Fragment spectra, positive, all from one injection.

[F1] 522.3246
201.1639 100 C15H21+
379.2992 54
215.1787 43 C16H23+
161.1333 39
187.1476 37 C14H19+
504.3121 35 C29H46NO4S+ (loss of H2O)
175.1472 31 C13H19+
135.1175 31 C10H15+
189.1647 31
159.1164 30 C12H15+
351.3050 28
173.1332 27 C13H17+
381.3106 25
163.1481 24 C12H19+
147.1176 21 C11H15+
248.0945 20 C10H18NO4S+
126.0209 19
253.1952 18
505.3172 18
133.1010 17 C10H13+
506.3290 17
283.2390 16
255.2084 16
145.0986 15
202.1682 15
241.1950 14 C18H25+
213.1654 14
185.1325 13 C14H17+
Assignment: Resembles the [M+H-2H2O]+ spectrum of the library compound (CC(CCC(O)C(C)C(=O)O)C1CCC2C3C(O)CC4CC(O)CCC4(C)C3CCC12C, m/z 415.3207); the precursor differs by +C2H5NO2S. Ion formula C29H48NO5S+. The link is tentative. RT 5.2 min.

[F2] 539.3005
441.3332 100 C27H46NaO3+ (loss of H2O4S)
442.3353 25
459.3414 11
506.3271 7
443.3445 4
381.3137 4
Assignment: C27H48NaO7S+; most likely C27H48O7S as [M+Na]+. No structure assigned. Class: Steroids and steroid derivatives. Confidence 0.96. RT 5.3 min.

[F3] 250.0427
154.0057 100 C7H5ClNO+ (loss of C6H5F)
126.0103 56 C6H5ClN+ (loss of C7H5FO)
156.0017 31 C7H4ClFN+ (loss of C6H6O)
123.0252 26
128.0043 15
230.0357 14 C13H9ClNO+ (loss of HF)
105.0673 9
155.0050 7 C8H5ClF+ (loss of C5H5NO)
160.9725 5
241.0832 5
195.0687 5
96.0811 5
108.0428 5
132.0469 5
Assignment: C13H10ClFNO+; most likely C13H9ClFNO as [M+H]+. No structure assigned. Class: Benzene and substituted derivatives. Confidence 0.97. RT 5.5 min.
Chance of each structure for C13H9ClFNO [M+H]+: (2-amino-5-chlorophenyl)-(2-fluorophenyl)methanone, Nc1ccc(Cl)cc1C(=O)c1ccccc1F 43%; none of these 57%

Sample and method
Study organism: Chordata
Acquired on: maXis
Animal group: birds
Extract: methanol (100%)
Method: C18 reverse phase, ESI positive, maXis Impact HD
Health: no disease reported
Material: feces (bile acid extract)
Title: TEST Bile Acids
MassIVE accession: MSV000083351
